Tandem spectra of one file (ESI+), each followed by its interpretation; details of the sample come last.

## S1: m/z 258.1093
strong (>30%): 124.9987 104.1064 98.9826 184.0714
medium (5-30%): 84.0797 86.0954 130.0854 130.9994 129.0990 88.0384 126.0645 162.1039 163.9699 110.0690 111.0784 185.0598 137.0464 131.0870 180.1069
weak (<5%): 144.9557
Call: Composition C8H21NO6P+; not identified further. Class: Glycerophospholipids. Elutes at 0.3 min.
Peak assignments: 84.0797 = C5H10N+; 86.0954 = C5H12N+; 88.0384 = C3H6NO2+; 98.9826 = H4O4P+; 104.1064 = C5H14NO+; 124.9987 = C2H6O4P+; 130.0854 = C6H12NO2+; 184.0714 = C5H15NO4P+

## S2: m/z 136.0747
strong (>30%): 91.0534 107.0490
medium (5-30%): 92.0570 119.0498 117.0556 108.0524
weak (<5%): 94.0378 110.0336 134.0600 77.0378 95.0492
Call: Composition C8H10NO+; not identified further. May be an in-source fragment. Elutes at 0.3 min.
Peak assignments: 77.0378 = C6H5+; 91.0534 = C7H7+; 107.0490 = C7H7O+

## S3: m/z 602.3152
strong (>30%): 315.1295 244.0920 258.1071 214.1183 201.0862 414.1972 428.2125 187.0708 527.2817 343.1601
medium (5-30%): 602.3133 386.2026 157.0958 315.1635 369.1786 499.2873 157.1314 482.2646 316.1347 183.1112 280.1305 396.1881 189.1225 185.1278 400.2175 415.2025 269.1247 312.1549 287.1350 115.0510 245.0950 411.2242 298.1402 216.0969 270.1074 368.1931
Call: Likely formula C25H43N7O10 ([M+H]+, ion C25H44N7O10+). Class: Polypeptides. Elutes at 2.5 min.
Peak assignments: 157.0958 = C7H13N2O2+; 183.1112 = C9H15N2O2+; 185.1278 = C9H17N2O2+; 189.1225 = C8H17N2O3+; 280.1305 = C18H18NO2+; 343.1601 = C14H23N4O6+; 396.1881 = C22H26N3O4+; 482.2646 = C20H40N3O10+; 527.2817 = C23H39N6O8+; 602.3133 = C25H44N7O10+ (precursor)

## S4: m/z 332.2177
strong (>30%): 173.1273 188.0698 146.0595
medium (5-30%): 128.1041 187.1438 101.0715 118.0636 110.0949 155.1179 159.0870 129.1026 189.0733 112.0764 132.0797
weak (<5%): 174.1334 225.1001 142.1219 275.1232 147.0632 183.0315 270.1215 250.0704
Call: Likely formula C15H29N3O5 ([M+H]+, ion C15H30N3O5+). Elutes at 2.5 min.
Ranked candidates for C15H29N3O5 [M+H]+: Thr-Val-Leu, CC(C)CC(NC(=O)C(NC(=O)C(N)C(C)O)C(C)C)C(=O)O: 0.13; Thr-Val-Ile, CCC(C)C(NC(=O)C(NC(=O)C(N)C(C)O)C(C)C)C(=O)O: 0.07; other: 0.80
Peak assignments: 110.0949 = C7H12N+; 118.0636 = C8H8N+; 132.0797 = C9H10N+; 142.1219 = C8H16NO+; 146.0595 = C9H8NO+; 173.1273 = C8H17N2O2+; 187.1438 = C9H19N2O2+

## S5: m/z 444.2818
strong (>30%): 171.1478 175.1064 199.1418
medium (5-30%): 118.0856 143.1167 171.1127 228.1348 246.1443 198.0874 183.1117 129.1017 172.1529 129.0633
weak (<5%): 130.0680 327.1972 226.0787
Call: Likely formula C20H37N5O6 ([M+H]+, ion C20H38N5O6+). Class: Polypeptides. Elutes at 2.6 min.
Ranked candidates for C20H37N5O6 [M+H]+: CC(NC(=O)C(NC(=O)C(N)C(C)C)C(C)C)C(=O)NCC(=O)NC(C(=O)O)C(C)C (in silico): 0.21; other: 0.79
Peak assignments: 118.0856 = C5H12NO2+; 129.1017 = C6H13N2O+; 143.1167 = C7H15N2O+; 171.1127 = C8H15N2O2+; 171.1478 = C9H19N2O+; 175.1064 = C7H15N2O3+; 183.1117 = C9H15N2O2+; 199.1418 = C10H19N2O2+

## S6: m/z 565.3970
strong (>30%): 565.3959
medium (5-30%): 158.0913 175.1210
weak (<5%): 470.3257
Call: Composition C30H53N4O6+; not identified further. Class: Steroids and steroid derivatives. Elutes at 4.0 min.
Ranked candidates for C30H52N4O6 [M+H]+: Arg-CA, CC(CCC(=O)NC(CCCNC(=N)N)C(=O)O)C1CCC2C3C(O)CC4CC(O)CCC4(C)C3CC(O)C12C: 0.21; Arg-gMCA, CC(CCC(=O)NC(CCCNC(=N)N)C(=O)O)C1CCC2C3C(O)C(O)C4CC(O)CCC4(C)C3CCC12C (in silico): 0.03; other: 0.76
Peak assignments: 158.0913 = C6H12N3O2+; 175.1210 = C11H15N2+; 470.3257 = C29H44NO4+; 565.3959 = C30H53N4O6+ (precursor)

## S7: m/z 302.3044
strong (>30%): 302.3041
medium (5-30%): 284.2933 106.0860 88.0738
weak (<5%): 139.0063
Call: Likely formula C18H39NO2 ([M+H]+, ion C18H40NO2+). Elutes at 6.0 min.
Ranked candidates for C18H39NO2 [M+H]+: 2,2'-(Tetradecylimino)diethanol, CCCCCCCCCCCCCCN(CCO)CCO: 0.35; other: 0.65
Peak assignments: 106.0860 = C4H12NO2+; 284.2933 = C18H38NO+; 302.3041 = C18H40NO2+ (precursor)

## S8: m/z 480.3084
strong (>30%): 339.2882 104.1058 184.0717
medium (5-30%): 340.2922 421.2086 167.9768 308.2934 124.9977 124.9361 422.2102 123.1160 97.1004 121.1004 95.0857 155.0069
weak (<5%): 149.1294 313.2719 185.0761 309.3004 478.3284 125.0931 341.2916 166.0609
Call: Composition C23H47NO7P+; not identified further. Class: Glycerophospholipids. Elutes at 6.6 min.
Peak assignments: 95.0857 = C7H11+; 97.1004 = C7H13+; 104.1058 = C5H14NO+; 121.1004 = C9H13+; 123.1160 = C9H15+; 184.0717 = C5H15NO4P+; 308.2934 = C20H38NO+; 313.2719 = C19H37O3+; 339.2882 = C21H39O3+

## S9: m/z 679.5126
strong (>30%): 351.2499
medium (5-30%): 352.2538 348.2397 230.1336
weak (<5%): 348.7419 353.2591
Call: Lipid MG 16:1 (C19H36O4, [2M+Na]+); chains and positions are not fixed. Another ion of the same compound would help confirm this. Elutes at 7.3 min.

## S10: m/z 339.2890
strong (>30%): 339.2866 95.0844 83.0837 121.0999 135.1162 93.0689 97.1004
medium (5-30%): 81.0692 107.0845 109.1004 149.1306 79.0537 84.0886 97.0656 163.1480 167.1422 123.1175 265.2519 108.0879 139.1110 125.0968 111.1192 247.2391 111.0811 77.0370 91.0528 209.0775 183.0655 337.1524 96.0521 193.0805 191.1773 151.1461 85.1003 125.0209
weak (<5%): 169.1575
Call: Likely formula C21H40O4 ([M+H-H2O]+, ion C21H39O3+). Class: Glycerolipids. Elutes at 8.0 min.
Peak assignments: 79.0537 = C6H7+; 81.0692 = C6H9+; 85.1003 = C6H13+; 91.0528 = C7H7+; 93.0689 = C7H9+; 95.0844 = C7H11+; 97.1004 = C7H13+; 107.0845 = C8H11+; 109.1004 = C8H13+; 121.0999 = C9H13+; 135.1162 = C10H15+; 139.1110 = C9H15O+; 149.1306 = C11H17+; 163.1480 = C12H19+; 167.1422 = C11H19O+; 169.1575 = C11H21O+; 191.1773 = C14H23+; 247.2391 = C18H31+; 265.2519 = C18H33O+; 339.2866 = C21H39O3+ (precursor)

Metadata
Organism: Mus musculus
Mass spectrometer: maXis
Preparation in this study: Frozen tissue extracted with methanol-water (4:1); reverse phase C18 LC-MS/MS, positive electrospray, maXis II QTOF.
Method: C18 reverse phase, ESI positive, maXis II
Sex: male
Treatment: gavage of labeled Phe-CA
Medium: normal chow
Latitude and longitude as deposited: 32.88 N, 117.23 W
Extract: methanol-water (4:1)
Material: small intestine
Project: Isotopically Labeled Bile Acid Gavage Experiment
